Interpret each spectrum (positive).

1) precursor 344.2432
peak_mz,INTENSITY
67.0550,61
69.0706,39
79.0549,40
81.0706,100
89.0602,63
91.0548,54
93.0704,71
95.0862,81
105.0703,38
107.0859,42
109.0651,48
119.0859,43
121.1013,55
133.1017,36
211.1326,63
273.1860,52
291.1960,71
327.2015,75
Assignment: Composition C18H34NO5+; not identified further. Estimated probability 1.00. Retention 1062 s.
Peaks: 67.0550 C5H7+; 69.0706 C5H9+; 79.0549 C6H7+; 81.0706 C6H9+; 91.0548 C7H7+; 93.0704 C7H9+; 95.0862 C7H11+; 105.0703 C8H9+; 107.0859 C8H11+; 109.0651 C7H9O+; 119.0859 C9H11+; 121.1013 C9H13+; 133.1017 C10H13+; 273.1860 C18H25O2+ loss of H9NO3; 291.1960 C18H27O3+ loss of 2 H2O + NH3

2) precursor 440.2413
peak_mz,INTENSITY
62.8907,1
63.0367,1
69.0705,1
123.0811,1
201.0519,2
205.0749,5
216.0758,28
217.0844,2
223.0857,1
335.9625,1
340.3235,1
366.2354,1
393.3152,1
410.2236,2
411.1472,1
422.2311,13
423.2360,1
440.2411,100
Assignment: No confident match or formula. Retention 1073 s.

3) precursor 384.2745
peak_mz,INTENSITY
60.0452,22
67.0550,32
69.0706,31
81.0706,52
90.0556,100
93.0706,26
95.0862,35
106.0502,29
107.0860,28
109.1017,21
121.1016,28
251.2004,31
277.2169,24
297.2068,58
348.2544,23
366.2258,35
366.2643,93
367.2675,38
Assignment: Ion C21H38NO5+, likely [M+H]+ of C21H37NO5; structure open. Estimated probability 0.96. Retention 1063 s.
Peaks: 60.0452 C2H6NO+; 67.0550 C5H7+; 69.0706 C5H9+; 81.0706 C6H9+; 90.0556 C3H8NO2+; 93.0706 C7H9+; 95.0862 C7H11+; 106.0502 C3H8NO3+; 107.0860 C8H11+; 109.1017 C8H13+; 121.1016 C9H13+; 277.2169 C18H29O2+; 297.2068 C17H29O4+ loss of C4H9NO; 348.2544 C21H34NO3+ loss of 2 H2O; 366.2643 C21H36NO4+ loss of H2O

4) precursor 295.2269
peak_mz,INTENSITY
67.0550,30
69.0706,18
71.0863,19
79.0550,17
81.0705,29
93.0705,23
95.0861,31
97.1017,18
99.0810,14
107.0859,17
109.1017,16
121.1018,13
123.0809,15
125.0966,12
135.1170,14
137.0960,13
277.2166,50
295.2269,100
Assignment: Composition C18H31O3+; not identified further. Estimated probability 1.00. Retention 1131 s.
Peaks: 67.0550 C5H7+; 69.0706 C5H9+; 71.0863 C5H11+; 79.0550 C6H7+; 81.0705 C6H9+; 93.0705 C7H9+; 95.0861 C7H11+; 97.1017 C7H13+; 99.0810 C6H11O+; 107.0859 C8H11+; 109.1017 C8H13+; 121.1018 C9H13+; 123.0809 C8H11O+; 125.0966 C8H13O+; 135.1170 C10H15+; 137.0960 C9H13O+; 277.2166 C18H29O2+ loss of H2O; 295.2269 precursor

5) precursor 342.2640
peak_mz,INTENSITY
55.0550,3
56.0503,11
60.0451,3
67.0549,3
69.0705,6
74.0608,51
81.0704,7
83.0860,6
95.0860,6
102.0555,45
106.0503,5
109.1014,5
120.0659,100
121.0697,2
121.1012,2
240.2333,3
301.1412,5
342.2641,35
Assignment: Lipid FA 15:1 amide of threonine (C19H35NO4, [M+H]+), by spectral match. Compound class: N-acyl amide. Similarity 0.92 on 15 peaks. Retention 1096 s.
Peaks: 55.0550 C4H7+; 56.0503 C3H6N+; 67.0549 C5H7+; 69.0705 C5H9+; 74.0608 C3H8NO+; 81.0704 C6H9+; 83.0860 C6H11+; 95.0860 C7H11+; 102.0555 C4H8NO2+; 109.1014 C8H13+; 120.0659 C4H10NO3+; 121.1012 C9H13+; 342.2641 precursor

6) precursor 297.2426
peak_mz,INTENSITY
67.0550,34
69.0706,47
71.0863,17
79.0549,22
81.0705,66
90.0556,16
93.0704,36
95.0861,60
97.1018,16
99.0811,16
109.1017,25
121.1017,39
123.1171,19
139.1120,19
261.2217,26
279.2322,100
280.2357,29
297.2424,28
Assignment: Composition C18H33O3+; not identified further. Class: Fatty Acyls. Estimated probability 1.00. Retention 1066 s.
Peaks: 67.0550 C5H7+; 69.0706 C5H9+; 71.0863 C5H11+; 79.0549 C6H7+; 81.0705 C6H9+; 93.0704 C7H9+; 95.0861 C7H11+; 97.1018 C7H13+; 99.0811 C6H11O+; 109.1017 C8H13+; 121.1017 C9H13+; 123.1171 C9H15+; 139.1120 C9H15O+; 261.2217 C18H29O+ loss of 2 H2O; 279.2322 C18H31O2+ loss of H2O; 297.2424 precursor

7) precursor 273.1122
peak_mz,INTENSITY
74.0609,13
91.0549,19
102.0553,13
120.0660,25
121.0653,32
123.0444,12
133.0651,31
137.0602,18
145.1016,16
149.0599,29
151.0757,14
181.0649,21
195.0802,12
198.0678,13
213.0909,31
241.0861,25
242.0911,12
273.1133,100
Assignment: Composition C16H17O4+; not identified further. Class: Stilbenes. Estimated probability 1.00. Retention 1053 s.
Peaks: 91.0549 C7H7+; 121.0653 C8H9O+; 123.0444 C7H7O2+; 133.0651 C9H9O+; 137.0602 C8H9O2+; 145.1016 C11H13+; 149.0599 C9H9O2+; 151.0757 C9H11O2+; 181.0649 C13H9O+ loss of C3H8O3; 198.0678 C13H10O2+•; 241.0861 C15H13O3+ loss of CH4O; 273.1133 precursor

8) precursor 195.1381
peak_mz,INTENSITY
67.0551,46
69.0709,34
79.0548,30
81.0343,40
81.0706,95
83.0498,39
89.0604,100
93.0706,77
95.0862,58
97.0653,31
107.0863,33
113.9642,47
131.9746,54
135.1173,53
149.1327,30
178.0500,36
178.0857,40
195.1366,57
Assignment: Not annotated. Retention 1041 s.

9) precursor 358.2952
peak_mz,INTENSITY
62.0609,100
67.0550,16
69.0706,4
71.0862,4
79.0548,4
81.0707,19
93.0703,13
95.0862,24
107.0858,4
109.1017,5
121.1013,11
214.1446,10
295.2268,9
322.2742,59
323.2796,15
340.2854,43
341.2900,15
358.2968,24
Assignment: Composition C20H40NO4+; not identified further. Class: Organonitrogen compounds. Estimated probability 0.99. Retention 1099 s.
Peaks: 62.0609 C2H8NO+; 67.0550 C5H7+; 69.0706 C5H9+; 71.0862 C5H11+; 79.0548 C6H7+; 81.0707 C6H9+; 93.0703 C7H9+; 95.0862 C7H11+; 107.0858 C8H11+; 109.1017 C8H13+; 121.1013 C9H13+; 214.1446 C11H20NO3+; 340.2854 C20H38NO3+ loss of H2O; 358.2968 precursor

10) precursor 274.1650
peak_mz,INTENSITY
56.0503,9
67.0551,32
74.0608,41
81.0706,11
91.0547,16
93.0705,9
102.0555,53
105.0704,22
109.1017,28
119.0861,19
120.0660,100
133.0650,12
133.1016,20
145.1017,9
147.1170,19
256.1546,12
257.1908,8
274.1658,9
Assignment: Ion C13H24NO5+, likely [M+H]+ of C13H23NO5; structure open. Class: Carboxylic acids and derivatives. Estimated probability 0.99. Retention 1130 s.
Peaks: 56.0503 C3H6N+; 67.0551 C5H7+; 74.0608 C3H8NO+; 81.0706 C6H9+; 91.0547 C7H7+; 93.0705 C7H9+; 102.0555 C4H8NO2+; 105.0704 C8H9+; 109.1017 C8H13+; 119.0861 C9H11+; 120.0660 C4H10NO3+; 133.0650 C9H9O+; 133.1016 C10H13+; 145.1017 C11H13+; 147.1170 C11H15+; 256.1546 C13H22NO4+ loss of H2O; 274.1658 precursor

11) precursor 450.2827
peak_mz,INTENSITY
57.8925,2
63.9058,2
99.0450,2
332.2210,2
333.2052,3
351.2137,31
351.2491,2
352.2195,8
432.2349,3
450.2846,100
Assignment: Not annotated. Retention 1103 s.

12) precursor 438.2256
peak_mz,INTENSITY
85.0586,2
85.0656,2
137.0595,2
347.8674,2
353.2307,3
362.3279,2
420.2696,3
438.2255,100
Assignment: No annotation. Retention 1047 s.

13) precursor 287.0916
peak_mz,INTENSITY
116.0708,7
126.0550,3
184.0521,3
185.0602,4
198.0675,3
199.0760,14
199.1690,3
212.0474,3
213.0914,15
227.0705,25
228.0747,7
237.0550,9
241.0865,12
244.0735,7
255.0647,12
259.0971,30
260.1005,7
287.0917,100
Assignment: Composition C16H15O5+; not identified further. Estimated probability 1.00. Retention 1098 s.
Peaks: 184.0521 C12H8O2+•; 185.0602 C12H9O2+; 198.0675 C13H10O2+•; 199.0760 C13H11O2+ loss of C3H4O3; 213.0914 C14H13O2+ loss of C2H2O3; 227.0705 C14H11O3+ loss of C2H4O2; 237.0550 C15H9O3+ loss of CH6O2; 241.0865 C15H13O3+ loss of CH2O2; 244.0735 C14H12O4+•; 259.0971 C15H15O4+ loss of CO; 287.0917 precursor

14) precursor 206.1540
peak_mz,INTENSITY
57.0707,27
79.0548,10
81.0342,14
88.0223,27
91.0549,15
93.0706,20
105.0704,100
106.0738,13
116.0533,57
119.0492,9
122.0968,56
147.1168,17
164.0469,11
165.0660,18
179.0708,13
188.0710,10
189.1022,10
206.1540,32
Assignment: Ion C13H20NO+, likely [M+H]+ of C13H19NO; structure open. Estimated probability 0.99. Retention 1065 s.
Peaks: 57.0707 C4H9+; 79.0548 C6H7+; 81.0342 C5H5O+; 91.0549 C7H7+; 93.0706 C7H9+; 105.0704 C8H9+; 119.0492 C8H7O+ loss of C5H13N; 122.0968 C8H12N+ loss of C5H8O; 147.1168 C11H15+ loss of C2H5NO; 206.1540 precursor

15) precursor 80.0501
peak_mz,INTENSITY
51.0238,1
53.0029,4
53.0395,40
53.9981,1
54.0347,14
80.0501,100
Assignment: Not annotated. Retention 1083 s.

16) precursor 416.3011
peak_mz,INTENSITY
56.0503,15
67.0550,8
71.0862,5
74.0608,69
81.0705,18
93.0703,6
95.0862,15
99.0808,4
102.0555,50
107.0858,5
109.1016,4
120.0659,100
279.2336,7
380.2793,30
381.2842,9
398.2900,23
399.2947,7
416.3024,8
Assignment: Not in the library, but it fragments like 3-hydroxyhexadecanoyl homoserine (CCCCCCCCCCCCCC(O)CC(=O)NC(CCO)C(=O)O) offset by +42.0106 = +C2H2O. That gives C22H41NO6 ([M+H]+). The link is tentative. Retention 1115 s.
Peaks: 56.0503 C3H6N+; 67.0550 C5H7+; 71.0862 C5H11+; 74.0608 C3H8NO+; 81.0705 C6H9+; 93.0703 C7H9+; 95.0862 C7H11+; 99.0808 C6H11O+; 102.0555 C4H8NO2+; 107.0858 C8H11+; 109.1016 C8H13+; 120.0659 C4H10NO3+; 279.2336 C18H31O2+; 416.3024 precursor

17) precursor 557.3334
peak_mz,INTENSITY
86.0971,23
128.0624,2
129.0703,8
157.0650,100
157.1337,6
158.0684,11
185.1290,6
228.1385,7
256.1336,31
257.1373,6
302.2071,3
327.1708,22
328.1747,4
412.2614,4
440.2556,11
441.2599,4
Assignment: Ion C30H45N4O6+, likely [M+H]+ of C30H44N4O6; structure open. Estimated probability 0.95. Retention 1038 s.
Peaks: 86.0971 C5H12N+; 129.0703 C10H9+; 157.0650 C11H9O+; 157.1337 C8H17N2O+; 185.1290 C9H17N2O2+; 228.1385 C15H18NO+; 256.1336 C16H18NO2+; 327.1708 C19H23N2O3+; 412.2614 C24H34N3O3+; 440.2556 C25H34N3O4+
Structure candidates for C30H44N4O6 [M+H]+, most likely first: Turnagainolide B, CCC(C)C1NC(=O)C(C)NC(=O)C(C(C)C)NC(=O)CC(C=Cc2ccccc2)OC(=O)C(C(C)C)NC1=O: 30%; CCC(C)C(NC(=O)C(C)NC(=O)C(NC(=O)C=CC=Cc1ccccc1)C(C)C)C(=O)NC(C(=O)O)C(C)C (in silico): 8%; other: 62%

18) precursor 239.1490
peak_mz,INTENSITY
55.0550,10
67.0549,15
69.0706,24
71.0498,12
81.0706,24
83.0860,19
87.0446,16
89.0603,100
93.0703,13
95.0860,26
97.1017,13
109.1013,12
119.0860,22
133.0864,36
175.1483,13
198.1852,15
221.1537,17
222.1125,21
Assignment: Composition C10H23O6+; not identified further. Estimated probability 0.91. Retention 1047 s.
Peaks: 55.0550 C4H7+; 67.0549 C5H7+; 69.0706 C5H9+; 71.0498 C4H7O+; 81.0706 C6H9+; 83.0860 C6H11+; 87.0446 C4H7O2+; 89.0603 C4H9O2+; 93.0703 C7H9+; 95.0860 C7H11+; 97.1017 C7H13+; 109.1013 C8H13+; 119.0860 C9H11+; 133.0864 C6H13O3+
Structure candidates for C10H22O6 [M+H]+, most likely first: pentaethylene glycol, OCCOCCOCCOCCOCCO: 18%; other: 82%

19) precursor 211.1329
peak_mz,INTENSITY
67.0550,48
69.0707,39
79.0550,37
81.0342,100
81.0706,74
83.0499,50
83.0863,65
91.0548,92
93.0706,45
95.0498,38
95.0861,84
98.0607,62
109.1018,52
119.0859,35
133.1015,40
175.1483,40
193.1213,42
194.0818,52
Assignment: Composition C12H19O3+; not identified further. Estimated probability 1.00. Retention 1065 s.
Peaks: 67.0550 C5H7+; 69.0707 C5H9+; 79.0550 C6H7+; 81.0342 C5H5O+; 81.0706 C6H9+; 83.0499 C5H7O+; 83.0863 C6H11+; 91.0548 C7H7+; 93.0706 C7H9+; 95.0498 C6H7O+; 95.0861 C7H11+; 109.1018 C8H13+; 119.0859 C9H11+ loss of C3H8O3; 133.1015 C10H13+ loss of C2H6O3

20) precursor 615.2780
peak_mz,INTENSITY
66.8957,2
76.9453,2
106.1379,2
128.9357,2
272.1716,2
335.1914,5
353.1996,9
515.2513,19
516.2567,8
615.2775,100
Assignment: Unknown. Retention 1125 s.

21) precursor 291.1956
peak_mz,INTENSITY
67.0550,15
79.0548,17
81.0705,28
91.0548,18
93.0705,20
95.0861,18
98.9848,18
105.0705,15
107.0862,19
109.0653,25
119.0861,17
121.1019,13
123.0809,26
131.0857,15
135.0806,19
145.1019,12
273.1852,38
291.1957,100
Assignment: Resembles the [M+H-H2O]+ spectrum of FA 18:3;O2 (m/z 293.2111); the precursor differs by -H2. Ion formula C18H27O3+. The scaffold is a hypothesis. Retention 1114 s.
Peaks: 67.0550 C5H7+; 79.0548 C6H7+; 81.0705 C6H9+; 91.0548 C7H7+; 93.0705 C7H9+; 95.0861 C7H11+; 105.0705 C8H9+; 107.0862 C8H11+; 109.0653 C7H9O+; 119.0861 C9H11+; 121.1019 C9H13+; 123.0809 C8H11O+; 131.0857 C10H11+; 135.0806 C9H11O+; 145.1019 C11H13+; 273.1852 C18H25O2+ loss of H2O; 291.1957 precursor

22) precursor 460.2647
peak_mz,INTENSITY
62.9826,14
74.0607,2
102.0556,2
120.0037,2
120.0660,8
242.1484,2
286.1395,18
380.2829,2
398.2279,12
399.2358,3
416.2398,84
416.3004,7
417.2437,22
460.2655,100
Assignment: Not annotated. Retention 1117 s.

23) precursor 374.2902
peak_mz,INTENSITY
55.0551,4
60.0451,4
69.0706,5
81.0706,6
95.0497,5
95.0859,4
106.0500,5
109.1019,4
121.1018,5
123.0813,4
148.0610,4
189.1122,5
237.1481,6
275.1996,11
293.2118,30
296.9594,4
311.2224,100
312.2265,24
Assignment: Composition C20H40NO5+; not identified further. Estimated probability 0.94. Retention 1038 s.
Peaks: 55.0551 C4H7+; 69.0706 C5H9+; 81.0706 C6H9+; 95.0497 C6H7O+; 109.1019 C8H13+; 121.1018 C9H13+; 123.0813 C8H11O+; 189.1122 C9H17O4+; 293.2118 C18H29O3+ loss of C2H11NO2; 311.2224 C18H31O4+ loss of C2H9NO

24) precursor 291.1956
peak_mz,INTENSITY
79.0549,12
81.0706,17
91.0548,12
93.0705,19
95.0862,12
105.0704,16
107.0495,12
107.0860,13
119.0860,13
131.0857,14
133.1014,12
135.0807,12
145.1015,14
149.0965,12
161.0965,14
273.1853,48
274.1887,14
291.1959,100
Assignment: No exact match. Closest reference: 8-[3-oxo-2-[(E)-pent-2-enyl]cyclopenten-1-yl]octanoic acid, CCC=CCC1=C(CCCCCCCC(=O)O)CCC1=O ([M+H]+ 293.2111), shifted by -2.0157 (-H2). Formula C18H26O3, [M+H]+. Most simply two fewer hydrogens (one more ring or double bond), position undetermined. The formula is firmer than the structure. Retention 1040 s.
Peaks: 79.0549 C6H7+; 81.0706 C6H9+; 91.0548 C7H7+; 93.0705 C7H9+; 95.0862 C7H11+; 105.0704 C8H9+; 107.0495 C7H7O+; 107.0860 C8H11+; 119.0860 C9H11+; 131.0857 C10H11+; 133.1014 C10H13+; 135.0807 C9H11O+; 145.1015 C11H13+; 149.0965 C10H13O+; 161.0965 C11H13O+; 273.1853 C18H25O2+ loss of H2O; 291.1959 precursor

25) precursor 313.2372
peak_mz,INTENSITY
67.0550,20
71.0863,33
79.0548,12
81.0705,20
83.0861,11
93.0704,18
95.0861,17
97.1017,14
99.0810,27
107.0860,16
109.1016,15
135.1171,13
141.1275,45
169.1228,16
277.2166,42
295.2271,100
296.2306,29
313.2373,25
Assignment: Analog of FA 18:2;O; mass difference +15.9949, +O. Likely C18H32O4, observed as [M+H]+. Treat the relationship as a lead only. Retention 1095 s.
Peaks: 67.0550 C5H7+; 71.0863 C5H11+; 79.0548 C6H7+; 81.0705 C6H9+; 83.0861 C6H11+; 93.0704 C7H9+; 95.0861 C7H11+; 97.1017 C7H13+; 99.0810 C6H11O+; 107.0860 C8H11+; 109.1016 C8H13+; 135.1171 C10H15+; 169.1228 C10H17O2+; 277.2166 C18H29O2+ loss of 2 H2O; 295.2271 C18H31O3+ loss of H2O; 313.2373 precursor

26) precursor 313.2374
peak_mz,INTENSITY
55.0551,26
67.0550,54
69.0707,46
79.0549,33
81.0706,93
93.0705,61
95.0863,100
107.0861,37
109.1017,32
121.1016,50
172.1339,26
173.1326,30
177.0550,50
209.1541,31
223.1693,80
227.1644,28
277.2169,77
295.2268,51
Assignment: Composition C18H33O4+; not identified further. Estimated probability 1.00. Retention 1050 s.
Peaks: 55.0551 C4H7+; 67.0550 C5H7+; 69.0707 C5H9+; 79.0549 C6H7+; 81.0706 C6H9+; 93.0705 C7H9+; 95.0863 C7H11+; 107.0861 C8H11+; 109.1017 C8H13+; 121.1016 C9H13+; 209.1541 C13H21O2+; 223.1693 C14H23O2+ loss of C4H10O2; 227.1644 C13H23O3+ loss of C5H10O; 277.2169 C18H29O2+ loss of 2 H2O

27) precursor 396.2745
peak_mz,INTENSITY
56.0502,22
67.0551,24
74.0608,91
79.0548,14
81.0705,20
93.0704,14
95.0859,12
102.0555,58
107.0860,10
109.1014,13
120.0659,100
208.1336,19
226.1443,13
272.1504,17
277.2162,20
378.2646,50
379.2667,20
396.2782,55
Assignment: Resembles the [M+H]+ spectrum of FA 18:3 amide of threonine (m/z 380.2795); the precursor differs by +O. Likely C22H37NO5, observed as [M+H]+. Treat the relationship as a lead only. Retention 1128 s.
Peaks: 56.0502 C3H6N+; 67.0551 C5H7+; 74.0608 C3H8NO+; 79.0548 C6H7+; 81.0705 C6H9+; 93.0704 C7H9+; 95.0859 C7H11+; 102.0555 C4H8NO2+; 107.0860 C8H11+; 109.1014 C8H13+; 120.0659 C4H10NO3+; 208.1336 C12H18NO2+; 378.2646 C22H36NO4+ loss of H2O; 396.2782 precursor

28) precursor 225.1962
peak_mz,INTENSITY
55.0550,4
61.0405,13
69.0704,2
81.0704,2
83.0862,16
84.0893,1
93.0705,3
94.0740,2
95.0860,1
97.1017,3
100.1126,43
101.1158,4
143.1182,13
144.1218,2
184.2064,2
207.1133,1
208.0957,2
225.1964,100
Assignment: Dicyclohexylurea, O=C(NC1CCCCC1)NC1CCCCC1; C13H24N2O, [M+H]+. No standard was run. Class: Organic carbonic acids and derivatives. Estimated probability 0.97. Retention 1079 s.
Peaks: 55.0550 C4H7+; 69.0704 C5H9+; 81.0704 C6H9+; 83.0862 C6H11+; 93.0705 C7H9+; 97.1017 C7H13+; 100.1126 C6H14N+; 143.1182 C7H15N2O+ loss of C6H10; 225.1964 precursor
Structure candidates for C13H24N2O [M+H]+, most likely first: Dicyclohexylurea, O=C(NC1CCCCC1)NC1CCCCC1: 97%; other: 3%

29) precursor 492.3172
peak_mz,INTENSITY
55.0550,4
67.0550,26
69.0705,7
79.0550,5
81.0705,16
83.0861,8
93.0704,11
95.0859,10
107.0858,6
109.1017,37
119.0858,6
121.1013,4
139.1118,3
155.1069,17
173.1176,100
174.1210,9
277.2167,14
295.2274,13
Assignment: Ion C24H46NO9+, likely [M+NH4]+ of C24H42O9; structure open. Class: Fatty Acyls. Estimated probability 0.97. Retention 1057 s.
Peaks: 67.0550 C5H7+; 69.0705 C5H9+; 79.0550 C6H7+; 81.0705 C6H9+; 83.0861 C6H11+; 93.0704 C7H9+; 95.0859 C7H11+; 107.0858 C8H11+; 109.1017 C8H13+; 119.0858 C9H11+; 155.1069 C9H15O2+; 173.1176 C9H17O3+; 295.2274 C18H31O3+

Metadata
Source: Cyrtopodium glutiniferum
Mass spectrometer: Q Exactive Plus
Preparation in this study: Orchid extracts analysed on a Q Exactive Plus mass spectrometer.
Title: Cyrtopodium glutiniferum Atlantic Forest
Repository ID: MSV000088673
